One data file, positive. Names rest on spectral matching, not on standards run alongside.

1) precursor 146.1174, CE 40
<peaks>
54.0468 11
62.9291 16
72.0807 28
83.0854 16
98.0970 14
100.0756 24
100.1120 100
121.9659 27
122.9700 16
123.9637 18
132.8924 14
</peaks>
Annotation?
Ion formula C7H16NO2+; adduct and structure open. Class: Carboxylic acids and derivatives. Retention time: 417 s.
Fragment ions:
- 72.0807 C4H10N+ (C3H6O2 lost)
- 83.0854 C6H11+ (CH5NO2 lost)
- 98.0970 C6H12N+ (CH4O2 lost)
- 100.0756 C5H10NO+ (C2H6O lost)
- 100.1120 C6H14N+ (CH2O2 lost)

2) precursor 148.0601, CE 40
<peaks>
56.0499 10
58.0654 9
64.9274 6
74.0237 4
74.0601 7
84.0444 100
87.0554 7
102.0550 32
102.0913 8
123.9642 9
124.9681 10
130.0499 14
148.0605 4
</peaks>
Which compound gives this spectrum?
Tentative: glutamic acid (C5H9NO4, [M+H]+), NC(CCC(=O)O)C(=O)O, or a close isomer. Retention time: 470 s.
Fragment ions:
- 56.0499 C3H6N+ (C2H4O4 lost)
- 84.0444 C4H6NO+ (CH2O2 + H2O lost)
- 102.0550 C4H8NO2+ (CH2O2 lost)
- 130.0499 C5H8NO3+ (H2O lost)
- 148.0605 precursor

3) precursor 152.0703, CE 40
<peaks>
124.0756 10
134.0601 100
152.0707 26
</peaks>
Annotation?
Ion formula C8H10NO2+; adduct and structure open. Retention time: 407 s.
Fragment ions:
- 124.0756 C7H10NO+ (CO lost)
- 134.0601 C8H8NO+ (H2O lost)
- 152.0707 precursor

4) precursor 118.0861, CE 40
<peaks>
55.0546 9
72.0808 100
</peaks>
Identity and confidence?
Ion formula C5H12NO2+; adduct and structure open. Class: Carboxylic acids and derivatives. Retention time: 440 s.
Fragment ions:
- 55.0546 C4H7+ (CH5NO2 lost)
- 72.0808 C4H10N+ (CH2O2 lost)

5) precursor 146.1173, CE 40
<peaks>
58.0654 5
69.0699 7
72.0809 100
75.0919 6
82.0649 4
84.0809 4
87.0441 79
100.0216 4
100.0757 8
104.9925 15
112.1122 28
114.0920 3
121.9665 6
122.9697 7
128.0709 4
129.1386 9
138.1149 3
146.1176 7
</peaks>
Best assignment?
Ion formula C7H16NO2+; adduct and structure open. Retention time: 381 s.
Fragment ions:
- 58.0654 C3H8N+ (C4H8O2 lost)
- 69.0699 C5H9+ (C2H7NO2 lost)
- 72.0809 C4H10N+ (C3H6O2 lost)
- 84.0809 C5H10N+ (C2H6O2 lost)
- 87.0441 C4H7O2+ (C3H9N lost)
- 100.0757 C5H10NO+ (C2H6O lost)
- 146.1176 precursor

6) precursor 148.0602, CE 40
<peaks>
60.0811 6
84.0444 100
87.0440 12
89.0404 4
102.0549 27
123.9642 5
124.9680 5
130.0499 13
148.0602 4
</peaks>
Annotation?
glutamic acid, C5H9NO4, [M+H]+, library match (level 2). SMILES C(N)(CCC(=O)O)C(=O)O. Class: Organic acids and derivatives / Carboxylic acids and derivatives. Retention time: 459 s.
Fragment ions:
- 84.0444 C4H6NO+ (CH2O2 + H2O lost)
- 102.0549 C4H8NO2+ (CH2O2 lost)
- 130.0499 C5H8NO3+ (H2O lost)
- 148.0602 precursor

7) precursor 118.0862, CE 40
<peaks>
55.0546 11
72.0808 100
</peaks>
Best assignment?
Ion formula C5H12NO2+; adduct and structure open. Class: Carboxylic acids and derivatives. Retention time: 464 s.
Fragment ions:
- 55.0546 C4H7+ (CH5NO2 lost)
- 72.0808 C4H10N+ (CH2O2 lost)

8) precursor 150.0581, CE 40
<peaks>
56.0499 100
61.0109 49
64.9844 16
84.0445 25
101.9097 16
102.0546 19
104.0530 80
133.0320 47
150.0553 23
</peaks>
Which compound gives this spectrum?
[M+H]+, C5H11NO2S, CSCCC(N)C(=O)O, Methionine [level 2]. Retention time: 460 s.
Fragment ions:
- 56.0499 C3H6N+ (C2H6O2S lost)
- 61.0109 C2H5S+ (C3H7NO2 lost)
- 84.0445 C4H6NO+ (CH6OS lost)
- 102.0546 C4H8NO2+ (CH4S lost)
- 104.0530 C4H10NS+ (CH2O2 lost)
- 133.0320 C5H9O2S+ (NH3 lost)

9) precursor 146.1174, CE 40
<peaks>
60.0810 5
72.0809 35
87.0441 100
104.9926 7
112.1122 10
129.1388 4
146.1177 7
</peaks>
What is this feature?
Ion formula C7H16NO2+; adduct and structure open. Retention time: 393 s.
Fragment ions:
- 60.0810 C3H10N+ (C4H6O2 lost)
- 72.0809 C4H10N+ (C3H6O2 lost)
- 87.0441 C4H7O2+ (C3H9N lost)
- 146.1177 precursor

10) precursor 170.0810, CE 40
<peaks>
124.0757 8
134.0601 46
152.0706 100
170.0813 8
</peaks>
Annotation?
[M+H]+ of pyridoxine (C8H11NO3); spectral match. Cc1ncc(CO)c(CO)c1O. Retention time: 464 s.
Fragment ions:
- 124.0757 C7H10NO+ (CH2O2 lost)
- 134.0601 C8H8NO+ (2 H2O lost)
- 152.0706 C8H10NO2+ (H2O lost)
- 170.0813 precursor

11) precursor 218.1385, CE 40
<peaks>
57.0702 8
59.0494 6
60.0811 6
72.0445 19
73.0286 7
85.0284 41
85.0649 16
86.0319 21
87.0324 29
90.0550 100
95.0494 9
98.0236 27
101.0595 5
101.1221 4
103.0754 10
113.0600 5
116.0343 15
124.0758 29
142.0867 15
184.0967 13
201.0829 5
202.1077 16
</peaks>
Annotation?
Ion formula C10H20NO4+; adduct and structure open. Retention time: 466 s.
Fragment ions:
- 57.0702 C4H9+
- 59.0494 C3H7O+
- 60.0811 C3H10N+
- 72.0445 C3H6NO+
- 73.0286 C3H5O2+
- 85.0284 C4H5O2+
- 85.0649 C5H9O+
- 90.0550 C3H8NO2+
- 95.0494 C6H7O+
- 98.0236 C4H4NO2+
- 101.0595 C5H9O2+
- 103.0754 C5H11O2+
- 113.0600 C6H9O2+
- 116.0343 C4H6NO3+
- 124.0758 C7H10NO+ (C3H10O3 lost)
- 142.0867 C7H12NO2+ (C3H8O2 lost)
- 184.0967 C9H14NO3+ (CH6O lost)
- 202.1077 C9H16NO4+ (CH4 lost)

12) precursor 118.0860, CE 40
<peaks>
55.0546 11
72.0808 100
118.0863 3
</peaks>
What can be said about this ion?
Ion formula C5H12NO2+; adduct and structure open. Class: Carboxylic acids and derivatives. Retention time: 403 s.
Fragment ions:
- 55.0546 C4H7+ (CH5NO2 lost)
- 72.0808 C4H10N+ (CH2O2 lost)
- 118.0863 precursor

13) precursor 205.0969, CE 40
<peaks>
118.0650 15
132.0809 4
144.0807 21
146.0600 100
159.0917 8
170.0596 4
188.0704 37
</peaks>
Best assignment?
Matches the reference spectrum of Tryptophan. Formula C11H12N2O2, ion [M+H]+, structure NC(Cc1c[nH]c2ccccc12)C(=O)O. Retention time: 433 s.
Fragment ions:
- 118.0650 C8H8N+ (C3H5NO2 lost)
- 132.0809 C9H10N+ (C2H3NO2 lost)
- 144.0807 C10H10N+ (CH3NO2 lost)
- 146.0600 C9H8NO+ (C2H5NO lost)
- 159.0917 C10H11N2+ tryptophan immonium
- 170.0596 C11H8NO+ (H2O + NH3 lost)
- 188.0704 C11H10NO2+ (NH3 lost)

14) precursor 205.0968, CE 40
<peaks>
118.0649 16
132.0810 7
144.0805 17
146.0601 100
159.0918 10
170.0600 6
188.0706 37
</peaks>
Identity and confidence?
Neutral formula C11H12N2O2 ([M+H]+); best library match Tryptophan, SMILES NC(Cc1c[nH]c2ccccc12)C(=O)O. Retention time: 457 s.
Fragment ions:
- 118.0649 C8H8N+ (C3H5NO2 lost)
- 132.0810 C9H10N+ (C2H3NO2 lost)
- 144.0805 C10H10N+ (CH3NO2 lost)
- 146.0601 C9H8NO+ (C2H5NO lost)
- 159.0918 C10H11N2+ tryptophan immonium
- 170.0600 C11H8NO+ (H2O + NH3 lost)
- 188.0706 C11H10NO2+ (NH3 lost)

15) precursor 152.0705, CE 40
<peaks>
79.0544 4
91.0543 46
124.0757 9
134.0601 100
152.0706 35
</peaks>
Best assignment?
Ion formula C8H10NO2+; adduct and structure open. Retention time: 431 s.
Fragment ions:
- 91.0543 C7H7+ (CH3NO2 lost)
- 124.0757 C7H10NO+ (CO lost)
- 134.0601 C8H8NO+ (H2O lost)
- 152.0706 precursor

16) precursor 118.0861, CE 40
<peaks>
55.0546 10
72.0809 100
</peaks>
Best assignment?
Ion formula C5H12NO2+; adduct and structure open. Class: Carboxylic acids and derivatives. Retention time: 415 s.
Fragment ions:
- 55.0546 C4H7+ (CH5NO2 lost)
- 72.0809 C4H10N+ (CH2O2 lost)

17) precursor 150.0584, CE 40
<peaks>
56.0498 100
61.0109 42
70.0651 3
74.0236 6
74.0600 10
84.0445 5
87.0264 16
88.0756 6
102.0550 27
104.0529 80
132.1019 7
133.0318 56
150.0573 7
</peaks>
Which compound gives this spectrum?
Level 2: Methionine | C5H11NO2S | [M+H]+ | CSCCC(N)C(=O)O. (Carboxylic acids and derivatives). Retention time: 474 s.
Fragment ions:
- 56.0498 C3H6N+ (C2H6O2S lost)
- 61.0109 C2H5S+ (C3H7NO2 lost)
- 74.0236 C2H4NO2+ (C3H8S lost)
- 74.0600 C3H8NO+ (C2H4OS lost)
- 84.0445 C4H6NO+ (CH6OS lost)
- 87.0264 C4H7S+ (CH5NO2 lost)
- 102.0550 C4H8NO2+ (CH4S lost)
- 104.0529 C4H10NS+ (CH2O2 lost)
- 133.0318 C5H9O2S+ (NH3 lost)
- 150.0573 precursor

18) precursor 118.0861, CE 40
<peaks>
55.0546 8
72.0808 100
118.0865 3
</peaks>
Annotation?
Ion formula C5H12NO2+; adduct and structure open. Retention time: 452 s.
Fragment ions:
- 55.0546 C4H7+ (CH5NO2 lost)
- 72.0808 C4H10N+ (CH2O2 lost)
- 118.0865 precursor

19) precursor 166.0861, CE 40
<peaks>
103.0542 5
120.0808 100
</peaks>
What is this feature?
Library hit: Phenylalanine; C9H11NO2; [M+H]+; NC(Cc1ccccc1)C(=O)O. Retention time: 436 s.
Fragment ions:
- 103.0542 C8H7+ (CH5NO2 lost)
- 120.0808 C8H10N+ (CH2O2 lost)

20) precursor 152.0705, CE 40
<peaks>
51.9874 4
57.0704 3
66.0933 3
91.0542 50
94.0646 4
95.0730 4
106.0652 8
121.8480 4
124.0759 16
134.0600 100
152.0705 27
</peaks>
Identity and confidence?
Ion formula C8H10NO2+; adduct and structure open. Class: Benzene and substituted derivatives. Retention time: 443 s.
Fragment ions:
- 91.0542 C7H7+ (CH3NO2 lost)
- 94.0646 C6H8N+ (C2H2O2 lost)
- 106.0652 C7H8N+ (CH2O2 lost)
- 124.0759 C7H10NO+ (CO lost)
- 134.0600 C8H8NO+ (H2O lost)
- 152.0705 precursor

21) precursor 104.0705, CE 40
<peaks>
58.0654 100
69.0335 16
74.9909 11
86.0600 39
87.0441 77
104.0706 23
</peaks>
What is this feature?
C4H10NO2+; most likely C4H9NO2 as [M+H]+. No structure assigned. Retention time: 433 s.
Fragment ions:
- 58.0654 C3H8N+ (CH2O2 lost)
- 69.0335 C4H5O+ (H2O + NH3 lost)
- 86.0600 C4H8NO+ (H2O lost)
- 87.0441 C4H7O2+ (NH3 lost)
- 104.0706 precursor
Structure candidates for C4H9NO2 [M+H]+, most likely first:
- 0.21 gamma-Aminobutyric acid, NCCCC(=O)O
- 0.79 other

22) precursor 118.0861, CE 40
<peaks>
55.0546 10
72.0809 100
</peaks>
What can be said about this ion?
Ion formula C5H12NO2+; adduct and structure open. Retention time: 392 s.
Fragment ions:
- 55.0546 C4H7+ (CH5NO2 lost)
- 72.0809 C4H10N+ (CH2O2 lost)

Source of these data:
Organism: Mus musculus
Mass spectrometer: Thermo Q Exactive Plus Orbitrap
Genotype: ApoE knockout
Material: bone marrow-derived macrophages
Treatment: untreated
Sample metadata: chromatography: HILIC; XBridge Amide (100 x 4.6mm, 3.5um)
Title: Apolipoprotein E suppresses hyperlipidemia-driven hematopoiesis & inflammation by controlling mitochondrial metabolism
